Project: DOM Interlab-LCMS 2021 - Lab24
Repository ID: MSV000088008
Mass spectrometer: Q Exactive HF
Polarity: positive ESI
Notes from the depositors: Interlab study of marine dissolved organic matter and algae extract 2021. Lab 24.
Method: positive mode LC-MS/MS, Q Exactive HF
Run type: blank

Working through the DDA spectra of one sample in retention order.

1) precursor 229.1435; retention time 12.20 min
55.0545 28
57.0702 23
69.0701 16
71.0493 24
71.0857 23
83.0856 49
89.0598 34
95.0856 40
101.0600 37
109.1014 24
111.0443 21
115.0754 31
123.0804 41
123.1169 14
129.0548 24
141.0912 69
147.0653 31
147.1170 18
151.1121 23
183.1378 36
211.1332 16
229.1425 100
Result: C12H21O4+; most likely C12H20O4 as [M+H]+. No structure assigned. (p = 0.84).
Peaks: 55.0545: C4H7+ (C8H14O4 lost) | 57.0702: C4H9+ (C8H12O4 lost) | 69.0701: C5H9+ (C7H12O4 lost) | 71.0493: C4H7O+ (C8H14O3 lost) | 71.0857: C5H11+ (C7H10O4 lost) | 83.0856: C6H11+ (C6H10O4 lost) | 89.0598: C4H9O2+ (C8H12O2 lost) | 95.0856: C7H11+ (C5H10O4 lost) | 101.0600: C5H9O2+ (C7H12O2 lost) | 109.1014: C8H13+ (C4H8O4 lost) | 111.0443: C6H7O2+ (C6H14O2 lost) | 115.0754: C6H11O2+ (C6H10O2 lost) | 123.0804: C8H11O+ (C4H10O3 lost) | 123.1169: C9H15+ (C3H6O4 lost) | 129.0548: C6H9O3+ (C6H12O lost) | 141.0912: C8H13O2+ (C4H8O2 lost) | 147.0653: C6H11O4+ (C6H10 lost) | 147.1170: C11H15+ (CH6O4 lost) | 151.1121: C10H15O+ (C2H6O3 lost) | 183.1378: C11H19O2+ (CH2O2 lost) | 211.1332: C12H19O3+ (H2O lost) | 229.1425: precursor

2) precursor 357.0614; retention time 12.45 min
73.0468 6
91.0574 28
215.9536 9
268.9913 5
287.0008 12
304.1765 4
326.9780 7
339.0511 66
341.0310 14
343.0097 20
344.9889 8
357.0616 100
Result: Unassigned.

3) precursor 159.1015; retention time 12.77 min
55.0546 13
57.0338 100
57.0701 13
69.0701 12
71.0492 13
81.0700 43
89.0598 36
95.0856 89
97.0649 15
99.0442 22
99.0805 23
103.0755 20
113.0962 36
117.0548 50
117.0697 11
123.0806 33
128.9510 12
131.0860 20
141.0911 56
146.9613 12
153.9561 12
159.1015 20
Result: C8H15O3+; most likely C8H14O3 as [M+H]+. No structure assigned. (p = 0.94).
Peaks: 55.0546: C4H7+ (C4H8O3 lost) | 57.0338: C3H5O+ (C5H10O2 lost) | 57.0701: C4H9+ (C4H6O3 lost) | 69.0701: C5H9+ (C3H6O3 lost) | 71.0492: C4H7O+ (C4H8O2 lost) | 81.0700: C6H9+ (C2H6O3 lost) | 89.0598: C4H9O2+ (C4H6O lost) | 95.0856: C7H11+ (CH2O2 + H2O lost) | 97.0649: C6H9O+ (C2H6O2 lost) | 99.0442: C5H7O2+ (C3H8O lost) | 99.0805: C6H11O+ (C2H4O2 lost) | 103.0755: C5H11O2+ (C3H4O lost) | 113.0962: C7H13O+ (CH2O2 lost) | 117.0548: C5H9O3+ (C3H6 lost) | 123.0806: C8H11O+ (2 H2O lost) | 141.0911: C8H13O2+ (H2O lost) | 159.1015: precursor

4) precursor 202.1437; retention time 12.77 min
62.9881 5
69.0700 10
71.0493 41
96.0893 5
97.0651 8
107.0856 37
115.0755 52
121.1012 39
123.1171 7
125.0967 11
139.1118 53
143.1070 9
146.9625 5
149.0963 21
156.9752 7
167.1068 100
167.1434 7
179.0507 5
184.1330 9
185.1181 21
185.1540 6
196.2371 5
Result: C10H20NO3+; most likely C10H16O3 as [M+NH4]+. No structure assigned. (p = 0.92).
Peaks: 69.0700: C5H9+ (C5H11NO3 lost) | 71.0493: C4H7O+ (C6H13NO2 lost) | 97.0651: C6H9O+ (C4H11NO2 lost) | 107.0856: C8H11+ (C2H9NO3 lost) | 115.0755: C6H11O2+ (C4H9NO lost) | 121.1012: C9H13+ (CH7NO3 lost) | 123.1171: C9H15+ (CH5NO3 lost) | 125.0967: C8H13O+ (C2H7NO2 lost) | 139.1118: C9H15O+ (CH5NO2 lost) | 143.1070: C8H15O2+ (C2H5NO lost) | 149.0963: C10H13O+ (2 H2O + NH3 lost) | 167.1068: C10H15O2+ (H2O + NH3 lost) | 184.1330: C10H18NO2+ (H2O lost) | 185.1181: C10H17O3+ (NH3 lost)

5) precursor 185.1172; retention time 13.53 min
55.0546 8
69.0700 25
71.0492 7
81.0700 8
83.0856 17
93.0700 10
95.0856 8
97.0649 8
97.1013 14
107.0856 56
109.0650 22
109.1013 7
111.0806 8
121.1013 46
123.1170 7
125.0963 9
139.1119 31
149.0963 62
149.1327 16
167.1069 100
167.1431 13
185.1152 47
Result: C10H17O3+; most likely C10H16O3 as [M+H]+. No structure assigned. (p = 0.83).
Peaks: 55.0546: C4H7+ (C6H10O3 lost) | 69.0700: C5H9+ (C5H8O3 lost) | 71.0492: C4H7O+ (C6H10O2 lost) | 81.0700: C6H9+ (C4H8O3 lost) | 83.0856: C6H11+ (C4H6O3 lost) | 93.0700: C7H9+ (C3H8O3 lost) | 95.0856: C7H11+ (C3H6O3 lost) | 97.0649: C6H9O+ (C4H8O2 lost) | 97.1013: C7H13+ (C3H4O3 lost) | 107.0856: C8H11+ (C2H6O3 lost) | 109.0650: C7H9O+ (C3H8O2 lost) | 109.1013: C8H13+ (C2H4O3 lost) | 111.0806: C7H11O+ (C3H6O2 lost) | 121.1013: C9H13+ (CH2O2 + H2O lost) | 123.1170: C9H15+ (CH2O3 lost) | 125.0963: C8H13O+ (C2H4O2 lost) | 139.1119: C9H15O+ (CH2O2 lost) | 149.0963: C10H13O+ (2 H2O lost) | 167.1069: C10H15O2+ (H2O lost) | 185.1152: precursor

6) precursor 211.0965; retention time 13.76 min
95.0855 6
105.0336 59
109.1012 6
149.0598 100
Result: Composition C11H15O4+; not identified further. Likely class: Benzene and substituted derivatives. (p = 1.00).
Peaks: 95.0855: C7H11+ (C4H4O4 lost) | 105.0336: C7H5O+ (C4H10O3 lost) | 109.1012: C8H13+ (C3H2O4 lost) | 149.0598: C9H9O2+ (C2H6O2 lost)

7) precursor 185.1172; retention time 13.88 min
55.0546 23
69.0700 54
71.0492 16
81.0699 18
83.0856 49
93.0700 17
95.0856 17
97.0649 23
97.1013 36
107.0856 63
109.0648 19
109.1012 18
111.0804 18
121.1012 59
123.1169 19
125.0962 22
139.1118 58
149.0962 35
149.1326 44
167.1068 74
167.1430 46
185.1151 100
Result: No annotation.

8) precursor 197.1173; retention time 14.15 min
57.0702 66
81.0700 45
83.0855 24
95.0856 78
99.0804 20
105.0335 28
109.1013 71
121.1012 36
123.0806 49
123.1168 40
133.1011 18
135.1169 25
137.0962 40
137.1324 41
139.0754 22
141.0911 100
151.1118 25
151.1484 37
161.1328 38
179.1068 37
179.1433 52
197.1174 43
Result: C11H17O3+; most likely C11H16O3 as [M+H]+. No structure assigned. (p = 0.82).
Peaks: 57.0702: C4H9+ (C7H8O3 lost) | 81.0700: C6H9+ (C5H8O3 lost) | 83.0855: C6H11+ (C5H6O3 lost) | 95.0856: C7H11+ (C4H6O3 lost) | 99.0804: C6H11O+ (C5H6O2 lost) | 105.0335: C7H5O+ (C4H12O2 lost) | 109.1013: C8H13+ (C3H4O3 lost) | 121.1012: C9H13+ (C2H4O3 lost) | 123.0806: C8H11O+ (C3H6O2 lost) | 123.1168: C9H15+ (C2H2O3 lost) | 133.1011: C10H13+ (CH2O2 + H2O lost) | 135.1169: C10H15+ (CH2O3 lost) | 137.0962: C9H13O+ (C2H4O2 lost) | 139.0754: C8H11O2+ (C3H6O lost) | 141.0911: C8H13O2+ (C3H4O lost) | 151.1118: C10H15O+ (CH2O2 lost) | 179.1068: C11H15O2+ (H2O lost) | 197.1174: precursor

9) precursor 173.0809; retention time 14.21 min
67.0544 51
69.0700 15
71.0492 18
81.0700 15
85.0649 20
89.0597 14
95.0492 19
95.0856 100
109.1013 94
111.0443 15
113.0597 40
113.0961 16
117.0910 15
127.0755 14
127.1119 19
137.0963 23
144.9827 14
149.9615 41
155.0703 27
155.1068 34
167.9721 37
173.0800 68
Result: Composition C8H13O4+; not identified further. May be an in-source fragment. (p = 0.99).
Peaks: 67.0544: C5H7+ (C3H6O4 lost) | 69.0700: C5H9+ (C3H4O4 lost) | 71.0492: C4H7O+ (C4H6O3 lost) | 81.0700: C6H9+ (C2H4O4 lost) | 85.0649: C5H9O+ (C3H4O3 lost) | 89.0597: C4H9O2+ (C4H4O2 lost) | 95.0492: C6H7O+ (C2H6O3 lost) | 95.0856: C7H11+ (CH2O4 lost) | 111.0443: C6H7O2+ (C2H6O2 lost) | 113.0597: C6H9O2+ (C2H4O2 lost) | 117.0910: C6H13O2+ (C2O2 lost) | 127.0755: C7H11O2+ (CH2O2 lost) | 155.0703: C8H11O3+ (H2O lost) | 173.0800: precursor

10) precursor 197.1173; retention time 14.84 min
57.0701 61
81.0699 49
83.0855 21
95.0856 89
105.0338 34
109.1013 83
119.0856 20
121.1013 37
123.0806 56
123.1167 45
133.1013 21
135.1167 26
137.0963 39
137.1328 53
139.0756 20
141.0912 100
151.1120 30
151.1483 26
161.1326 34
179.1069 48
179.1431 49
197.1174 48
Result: Composition C11H17O3+; not identified further. (p = 1.00).
Peaks: 57.0701: C4H9+ (C7H8O3 lost) | 81.0699: C6H9+ (C5H8O3 lost) | 83.0855: C6H11+ (C5H6O3 lost) | 95.0856: C7H11+ (C4H6O3 lost) | 105.0338: C7H5O+ (C4H12O2 lost) | 109.1013: C8H13+ (C3H4O3 lost) | 119.0856: C9H11+ (C2H6O3 lost) | 121.1013: C9H13+ (C2H4O3 lost) | 123.0806: C8H11O+ (C3H6O2 lost) | 123.1167: C9H15+ (C2H2O3 lost) | 133.1013: C10H13+ (CH2O2 + H2O lost) | 135.1167: C10H15+ (CH2O3 lost) | 137.0963: C9H13O+ (C2H4O2 lost) | 139.0756: C8H11O2+ (C3H6O lost) | 141.0912: C8H13O2+ (C3H4O lost) | 151.1120: C10H15O+ (CH2O2 lost) | 179.1069: C11H15O2+ (H2O lost) | 197.1174: precursor

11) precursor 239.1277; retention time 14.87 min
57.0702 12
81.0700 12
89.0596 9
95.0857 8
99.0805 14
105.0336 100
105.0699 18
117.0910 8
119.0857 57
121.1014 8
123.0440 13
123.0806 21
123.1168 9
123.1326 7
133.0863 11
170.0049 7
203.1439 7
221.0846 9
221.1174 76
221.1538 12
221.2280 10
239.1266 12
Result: C13H19O4+; most likely C13H18O4 as [M+H]+. No structure assigned. (p = 0.99).
Peaks: 57.0702: C4H9+ (C9H10O4 lost) | 81.0700: C6H9+ (C7H10O4 lost) | 89.0596: C4H9O2+ (C9H10O2 lost) | 95.0857: C7H11+ (C6H8O4 lost) | 99.0805: C6H11O+ (C7H8O3 lost) | 105.0336: C7H5O+ (C6H14O3 lost) | 105.0699: C8H9+ (C5H10O4 lost) | 117.0910: C6H13O2+ (C7H6O2 lost) | 119.0857: C9H11+ (C4H8O4 lost) | 121.1014: C9H13+ (C4H6O4 lost) | 123.0440: C7H7O2+ (C6H12O2 lost) | 123.0806: C8H11O+ (C5H8O3 lost) | 123.1168: C9H15+ (C4H4O4 lost) | 133.0863: C6H13O3+ (C7H6O lost) | 221.1174: C13H17O3+ (H2O lost) | 239.1266: precursor

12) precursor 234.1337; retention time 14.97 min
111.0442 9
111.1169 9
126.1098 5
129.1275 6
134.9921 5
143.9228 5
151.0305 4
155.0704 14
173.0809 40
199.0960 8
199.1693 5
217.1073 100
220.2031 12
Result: [M+NH4]+ of C10H16O5: Lactone G (AA-DEG), O=C1CCCCC(=O)OCCOCCO1, or an isomer much like it. (p = 0.91).
Peaks: 111.0442: C6H7O2+ (C4H13NO3 lost) | 111.1169: C8H15+ (C2H5NO5 lost) | 129.1275: C8H17O+ (C2H3NO4 lost) | 155.0704: C8H11O3+ (C2H9NO2 lost) | 173.0809: C8H13O4+ (C2H7NO lost) | 199.0960: C10H15O4+ (H2O + NH3 lost) | 217.1073: C10H17O5+ (NH3 lost)
Candidates for C10H16O5 [M+NH4]+, with the chance of each: Lactone G (AA-DEG), O=C1CCCCC(=O)OCCOCCO1: 0.44 | none of these: 0.56
